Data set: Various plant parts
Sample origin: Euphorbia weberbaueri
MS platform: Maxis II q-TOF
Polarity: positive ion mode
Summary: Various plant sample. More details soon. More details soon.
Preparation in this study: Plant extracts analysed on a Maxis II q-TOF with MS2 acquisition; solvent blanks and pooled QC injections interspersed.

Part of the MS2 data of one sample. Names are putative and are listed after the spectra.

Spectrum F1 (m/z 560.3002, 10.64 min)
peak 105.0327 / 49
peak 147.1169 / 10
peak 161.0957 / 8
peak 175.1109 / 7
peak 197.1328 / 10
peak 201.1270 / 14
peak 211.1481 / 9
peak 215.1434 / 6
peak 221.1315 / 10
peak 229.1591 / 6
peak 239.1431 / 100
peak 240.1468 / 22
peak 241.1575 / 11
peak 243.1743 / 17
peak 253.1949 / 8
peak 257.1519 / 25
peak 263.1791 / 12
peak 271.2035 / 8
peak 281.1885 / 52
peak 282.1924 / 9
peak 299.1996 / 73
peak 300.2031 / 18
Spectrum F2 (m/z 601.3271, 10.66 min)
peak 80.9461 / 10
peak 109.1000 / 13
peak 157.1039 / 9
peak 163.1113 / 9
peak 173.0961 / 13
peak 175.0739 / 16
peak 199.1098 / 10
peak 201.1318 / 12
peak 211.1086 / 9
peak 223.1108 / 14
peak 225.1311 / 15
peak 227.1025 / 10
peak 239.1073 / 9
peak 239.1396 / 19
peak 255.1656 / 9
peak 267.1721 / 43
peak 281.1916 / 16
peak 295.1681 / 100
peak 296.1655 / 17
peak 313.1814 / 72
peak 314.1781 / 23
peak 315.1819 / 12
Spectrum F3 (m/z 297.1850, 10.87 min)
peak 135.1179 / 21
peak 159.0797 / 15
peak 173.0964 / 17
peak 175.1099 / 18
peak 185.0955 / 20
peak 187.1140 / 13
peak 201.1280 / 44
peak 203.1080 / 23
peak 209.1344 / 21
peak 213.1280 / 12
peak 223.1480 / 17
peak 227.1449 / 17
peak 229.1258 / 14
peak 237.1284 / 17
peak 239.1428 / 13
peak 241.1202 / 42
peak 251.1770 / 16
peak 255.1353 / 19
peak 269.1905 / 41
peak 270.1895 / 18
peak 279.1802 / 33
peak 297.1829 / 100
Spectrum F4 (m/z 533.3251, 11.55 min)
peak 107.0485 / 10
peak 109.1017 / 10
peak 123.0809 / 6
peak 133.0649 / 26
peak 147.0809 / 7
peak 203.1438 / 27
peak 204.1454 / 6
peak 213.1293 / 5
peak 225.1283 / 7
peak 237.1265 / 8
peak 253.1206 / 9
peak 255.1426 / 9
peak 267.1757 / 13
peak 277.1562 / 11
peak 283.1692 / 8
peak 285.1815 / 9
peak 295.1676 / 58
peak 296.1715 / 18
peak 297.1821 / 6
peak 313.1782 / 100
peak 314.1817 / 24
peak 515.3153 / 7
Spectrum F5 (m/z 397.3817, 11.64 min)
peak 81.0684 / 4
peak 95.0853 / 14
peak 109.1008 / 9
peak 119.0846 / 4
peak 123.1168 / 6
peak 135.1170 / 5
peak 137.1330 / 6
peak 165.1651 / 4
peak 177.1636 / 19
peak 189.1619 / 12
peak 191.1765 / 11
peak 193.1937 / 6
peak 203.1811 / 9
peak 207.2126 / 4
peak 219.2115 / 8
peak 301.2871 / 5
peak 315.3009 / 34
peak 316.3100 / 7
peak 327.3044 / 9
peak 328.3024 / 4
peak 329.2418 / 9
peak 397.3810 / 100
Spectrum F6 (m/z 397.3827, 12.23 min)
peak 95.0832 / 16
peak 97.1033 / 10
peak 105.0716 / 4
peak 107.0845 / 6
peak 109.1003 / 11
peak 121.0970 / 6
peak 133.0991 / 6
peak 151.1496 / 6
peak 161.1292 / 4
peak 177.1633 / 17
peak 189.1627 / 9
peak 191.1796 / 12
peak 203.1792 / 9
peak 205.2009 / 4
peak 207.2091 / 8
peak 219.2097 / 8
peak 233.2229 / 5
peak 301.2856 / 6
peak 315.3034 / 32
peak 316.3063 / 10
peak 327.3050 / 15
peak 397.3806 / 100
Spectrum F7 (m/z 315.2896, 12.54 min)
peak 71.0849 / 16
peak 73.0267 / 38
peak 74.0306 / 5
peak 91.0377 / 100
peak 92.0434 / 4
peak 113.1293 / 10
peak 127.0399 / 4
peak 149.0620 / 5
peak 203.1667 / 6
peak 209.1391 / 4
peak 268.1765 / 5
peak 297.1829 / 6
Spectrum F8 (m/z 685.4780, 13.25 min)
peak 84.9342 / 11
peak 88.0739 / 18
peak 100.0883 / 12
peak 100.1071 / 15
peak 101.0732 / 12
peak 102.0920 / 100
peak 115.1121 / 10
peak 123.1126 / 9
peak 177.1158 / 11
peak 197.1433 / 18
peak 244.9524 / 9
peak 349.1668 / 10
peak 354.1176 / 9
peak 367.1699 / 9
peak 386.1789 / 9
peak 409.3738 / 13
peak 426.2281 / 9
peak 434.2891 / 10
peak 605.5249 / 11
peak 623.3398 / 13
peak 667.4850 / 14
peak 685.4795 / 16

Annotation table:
F1 (560.3002): Ion C34H42NO6+, likely [M+NH4]+ of C34H38O6; structure open.
Fragment ions: 105.0327 C7H5O+; 147.1169 C11H15+; 161.0957 C11H13O+; 175.1109 C12H15O+; 197.1328 C15H17+; 201.1270 C14H17O+; 211.1481 C16H19+; 215.1434 C15H19O+; 221.1315 C17H17+; 229.1591 C16H21O+; 239.1431 C17H19O+; 241.1575 C17H21O+; 243.1743 C17H23O+; 253.1949 C19H25+; 257.1519 C17H21O2+; 263.1791 C20H23+; 271.2035 C19H27O+; 281.1885 C20H25O+; 299.1996 C20H27O2+
F2 (601.3271): The ion is C36H45N2O6+. This ion alone may not settle the call.
Fragment ions: 109.1000 C8H13+; 163.1113 C11H15O+; 173.0961 C12H13O+; 175.0739 C11H11O2+; 199.1098 C14H15O+; 211.1086 C10H15N2O3+; 223.1108 C16H15O+; 225.1311 C9H21O6+; 227.1025 C10H15N2O4+; 239.1073 C16H15O2+; 239.1396 C12H19N2O3+; 281.1916 C20H25O+; 296.1655 C19H22NO2+; 313.1814 C20H25O3+
F3 (297.1850): The ion is C20H25O2+.
Fragment ions: 135.1179 C10H15+; 159.0797 C11H11O+; 173.0964 C12H13O+; 175.1099 C12H15O+; 185.0955 C13H13O+; 201.1280 C14H17O+ (loss of C6H8O); 203.1080 C13H15O2+ (loss of C7H10); 209.1344 C16H17+ (loss of C4H8O2); 213.1280 C15H17O+ (loss of C5H8O); 223.1480 C17H19+ (loss of C3H6O2); 227.1449 C16H19O+ (loss of C4H6O); 237.1284 C17H17O+ (loss of C3H8O); 239.1428 C17H19O+ (loss of C3H6O); 241.1202 C16H17O2+ (loss of C4H8); 251.1770 C19H23+ (loss of CH2O2); 255.1353 C17H19O2+ (loss of C3H6); 269.1905 C19H25O+ (loss of CO); 297.1829 precursor
F4 (533.3251): The ion is C34H45O5+.
Fragment ions: 107.0485 C7H7O+; 109.1017 C8H13+; 123.0809 C8H11O+; 133.0649 C9H9O+; 147.0809 C10H11O+; 203.1438 C14H19O+; 213.1293 C15H17O+; 225.1283 C16H17O+; 237.1265 C17H17O+; 253.1206 C17H17O2+; 267.1757 C19H23O+; 277.1562 C20H21O+; 283.1692 C19H23O2+; 285.1815 C19H25O2+; 295.1676 C20H23O2+; 297.1821 C20H25O2+; 313.1782 C20H25O3+; 515.3153 C34H43O4+ (loss of H2O)
F5 (397.3817): The ion is C29H49+.
Fragment ions: 81.0684 C6H9+; 95.0853 C7H11+; 109.1008 C8H13+; 119.0846 C9H11+; 123.1168 C9H15+; 135.1170 C10H15+; 137.1330 C10H17+; 165.1651 C12H21+; 177.1636 C13H21+; 189.1619 C14H21+; 193.1937 C14H25+; 203.1811 C15H23+; 207.2126 C15H27+; 219.2115 C16H27+; 301.2871 C22H37+ (loss of C7H12); 315.3009 C23H39+ (loss of C6H10); 327.3044 C24H39+ (loss of C5H10); 397.3810 precursor
F6 (397.3827): The ion is C29H49+.
Fragment ions: 107.0845 C8H11+; 109.1003 C8H13+; 133.0991 C10H13+; 151.1496 C11H19+; 177.1633 C13H21+; 189.1627 C14H21+; 191.1796 C14H23+; 203.1792 C15H23+; 207.2091 C15H27+; 219.2097 C16H27+; 301.2856 C22H37+ (loss of C7H12); 315.3034 C23H39+ (loss of C6H10); 327.3050 C24H39+ (loss of C5H10); 397.3806 precursor
F7 (315.2896): Ion C19H39O3+, likely [M+H]+ of C19H38O3; structure open. Likely class: Fatty Acyls.
Fragment ions: 71.0849 C5H11+; 73.0267 C3H5O2+; 91.0377 C3H7O3+
Ranked candidates for C19H38O3 [M+H]+: 0.10 2-ethylhexyl 3-(2-ethylhexoxy)propanoate, CCCCC(CC)COCCC(=O)OCC(CC)CCCC; 0.90 something else
F8 (685.4780): The ion is C40H65N2O7+. This ion alone may not settle the call.
Fragment ions: 88.0739 C4H10NO+; 102.0920 C5H12NO+; 115.1121 C7H15O+; 367.1699 C26H23O2+; 409.3738 C25H49N2O2+; 426.2281 C25H32NO5+; 434.2891 C25H40NO5+; 685.4795 precursor
